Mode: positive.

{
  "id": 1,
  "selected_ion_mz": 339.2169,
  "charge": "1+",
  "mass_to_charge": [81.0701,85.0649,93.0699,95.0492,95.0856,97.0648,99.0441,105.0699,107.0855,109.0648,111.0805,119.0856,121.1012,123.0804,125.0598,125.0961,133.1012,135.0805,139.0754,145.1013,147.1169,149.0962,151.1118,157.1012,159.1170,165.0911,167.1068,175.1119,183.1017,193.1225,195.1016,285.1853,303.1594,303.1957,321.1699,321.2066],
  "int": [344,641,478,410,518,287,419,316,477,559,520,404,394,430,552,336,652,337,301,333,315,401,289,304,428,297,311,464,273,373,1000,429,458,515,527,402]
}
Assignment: The ion is C19H31O5+. RT 488 s.
Annotated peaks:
m/z 321.2066 C19H29O4+ loss of H2O
m/z 303.1957 C19H27O3+ loss of 2 H2O
m/z 285.1853 C19H25O2+ loss of 3 H2O
m/z 195.1016 C11H15O3+ loss of C8H16O2
m/z 193.1225 C12H17O2+ loss of C7H14O3
m/z 183.1017 C10H15O3+ loss of C9H16O2
m/z 175.1119 C12H15O+ loss of C7H16O4
m/z 159.1170 C12H15+ loss of C7H16O5
m/z 157.1012 C12H13+ loss of C7H18O5
m/z 139.0754 C8H11O2+
m/z 119.0856 C9H11+
m/z 111.0805 C7H11O+
m/z 109.0648 C7H9O+
m/z 107.0855 C8H11+
m/z 105.0699 C8H9+
m/z 99.0441 C5H7O2+
m/z 97.0648 C6H9O+
m/z 95.0856 C7H11+
m/z 95.0492 C6H7O+
m/z 93.0699 C7H9+
m/z 85.0649 C5H9O+
m/z 81.0701 C6H9+

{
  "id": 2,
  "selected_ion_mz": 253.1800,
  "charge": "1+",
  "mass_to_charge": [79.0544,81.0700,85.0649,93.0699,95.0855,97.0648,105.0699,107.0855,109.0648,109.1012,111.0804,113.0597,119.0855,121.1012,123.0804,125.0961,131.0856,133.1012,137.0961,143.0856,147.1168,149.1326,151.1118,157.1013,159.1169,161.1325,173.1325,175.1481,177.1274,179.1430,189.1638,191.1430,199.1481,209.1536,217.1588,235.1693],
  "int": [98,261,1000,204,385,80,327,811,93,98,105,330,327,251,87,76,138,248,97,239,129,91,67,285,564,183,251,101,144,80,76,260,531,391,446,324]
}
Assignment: The ion is C15H25O3+. RT 490 s.
Annotated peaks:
m/z 235.1693 C15H23O2+ loss of H2O
m/z 217.1588 C15H21O+ loss of 2 H2O
m/z 209.1536 C13H21O2+ loss of C2H4O
m/z 199.1481 C15H19+ loss of 3 H2O
m/z 191.1430 C13H19O+ loss of C2H6O2
m/z 189.1638 C14H21+ loss of CH2O2 + H2O
m/z 179.1430 C12H19O+ loss of C3H6O2
m/z 177.1274 C12H17O+ loss of C3H8O2
m/z 175.1481 C13H19+ loss of C2H6O3
m/z 173.1325 C13H17+ loss of C2H8O3
m/z 161.1325 C12H17+ loss of C3H8O3
m/z 159.1169 C12H15+ loss of C3H10O3
m/z 157.1013 C12H13+ loss of C3H12O3
m/z 149.1326 C11H17+ loss of C4H8O3
m/z 119.0855 C9H11+ loss of C6H14O3
m/z 113.0597 C6H9O2+ loss of C9H16O
m/z 111.0804 C7H11O+ loss of C8H14O2
m/z 109.1012 C8H13+ loss of C7H12O3
m/z 109.0648 C7H9O+ loss of C8H16O2
m/z 107.0855 C8H11+ loss of C7H14O3
m/z 105.0699 C8H9+ loss of C7H16O3
m/z 97.0648 C6H9O+ loss of C9H16O2
m/z 95.0855 C7H11+ loss of C8H14O3
m/z 93.0699 C7H9+ loss of C8H16O3
m/z 85.0649 C5H9O+ loss of C10H16O2
m/z 81.0700 C6H9+ loss of C9H16O3
m/z 79.0544 C6H7+ loss of C9H18O3

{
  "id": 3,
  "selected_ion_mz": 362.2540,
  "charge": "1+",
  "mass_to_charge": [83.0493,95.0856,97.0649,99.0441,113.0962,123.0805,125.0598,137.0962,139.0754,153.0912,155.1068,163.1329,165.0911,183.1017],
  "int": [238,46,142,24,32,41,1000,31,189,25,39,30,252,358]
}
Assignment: C18H36NO6+; most likely C18H32O6 as [M+NH4]+. No structure assigned. RT 490 s.
Annotated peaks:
m/z 183.1017 C10H15O3+ loss of C8H21NO3
m/z 139.0754 C8H11O2+
m/z 97.0649 C6H9O+
m/z 95.0856 C7H11+
m/z 83.0493 C5H7O+

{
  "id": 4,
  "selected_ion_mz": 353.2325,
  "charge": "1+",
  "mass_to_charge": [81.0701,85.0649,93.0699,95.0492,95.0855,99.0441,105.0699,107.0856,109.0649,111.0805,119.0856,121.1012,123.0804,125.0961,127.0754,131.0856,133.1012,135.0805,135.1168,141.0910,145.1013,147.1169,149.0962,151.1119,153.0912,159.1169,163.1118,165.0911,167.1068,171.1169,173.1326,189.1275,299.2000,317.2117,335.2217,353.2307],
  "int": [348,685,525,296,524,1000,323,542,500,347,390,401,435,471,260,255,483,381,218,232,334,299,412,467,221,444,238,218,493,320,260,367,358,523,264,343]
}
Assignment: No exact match. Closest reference: FA 18:2;O3 ([M+H-H2O]+ 311.2217), shifted by +42.0106 (+C2H2O). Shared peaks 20, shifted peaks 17. Ion formula C20H33O5+. The scaffold is a hypothesis. RT 492 s.
Annotated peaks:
m/z 353.2307 precursor
m/z 335.2217 C20H31O4+ loss of H2O
m/z 317.2117 C20H29O3+ loss of 2 H2O
m/z 299.2000 C20H27O2+ loss of 3 H2O
m/z 189.1275 C13H17O+ loss of C7H16O4
m/z 173.1326 C13H17+ loss of C7H16O5
m/z 171.1169 C13H15+ loss of C7H18O5
m/z 163.1118 C11H15O+ loss of C9H18O4
m/z 159.1169 C12H15+ loss of C8H18O5
m/z 135.1168 C10H15+
m/z 119.0856 C9H11+
m/z 111.0805 C7H11O+
m/z 109.0649 C7H9O+
m/z 107.0856 C8H11+
m/z 105.0699 C8H9+
m/z 95.0855 C7H11+
m/z 95.0492 C6H7O+
m/z 93.0699 C7H9+
m/z 81.0701 C6H9+

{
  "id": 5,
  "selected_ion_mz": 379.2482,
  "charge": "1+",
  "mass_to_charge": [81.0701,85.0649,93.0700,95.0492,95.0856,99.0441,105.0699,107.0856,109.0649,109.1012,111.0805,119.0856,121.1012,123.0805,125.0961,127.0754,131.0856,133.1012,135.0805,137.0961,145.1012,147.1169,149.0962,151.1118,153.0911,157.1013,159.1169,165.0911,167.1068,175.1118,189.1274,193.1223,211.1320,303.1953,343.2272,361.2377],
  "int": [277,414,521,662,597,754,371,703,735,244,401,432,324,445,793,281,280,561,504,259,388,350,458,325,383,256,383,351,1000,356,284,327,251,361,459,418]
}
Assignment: The ion is C22H35O5+. RT 493 s.
Annotated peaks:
m/z 361.2377 C22H33O4+ loss of H2O
m/z 343.2272 C22H31O3+ loss of 2 H2O
m/z 303.1953 C19H27O3+ loss of C3H8O2
m/z 211.1320 C12H19O3+ loss of C10H16O2
m/z 193.1223 C12H17O2+ loss of C10H18O3
m/z 189.1274 C13H17O+ loss of C9H18O4
m/z 175.1118 C12H15O+
m/z 159.1169 C12H15+
m/z 157.1013 C12H13+
m/z 119.0856 C9H11+
m/z 111.0805 C7H11O+
m/z 109.1012 C8H13+
m/z 109.0649 C7H9O+
m/z 107.0856 C8H11+
m/z 105.0699 C8H9+
m/z 99.0441 C5H7O2+
m/z 95.0856 C7H11+
m/z 95.0492 C6H7O+
m/z 93.0700 C7H9+
m/z 85.0649 C5H9O+
m/z 81.0701 C6H9+

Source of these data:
Source given for the study: environmental samples
Acquired on: Q Exactive
Preparation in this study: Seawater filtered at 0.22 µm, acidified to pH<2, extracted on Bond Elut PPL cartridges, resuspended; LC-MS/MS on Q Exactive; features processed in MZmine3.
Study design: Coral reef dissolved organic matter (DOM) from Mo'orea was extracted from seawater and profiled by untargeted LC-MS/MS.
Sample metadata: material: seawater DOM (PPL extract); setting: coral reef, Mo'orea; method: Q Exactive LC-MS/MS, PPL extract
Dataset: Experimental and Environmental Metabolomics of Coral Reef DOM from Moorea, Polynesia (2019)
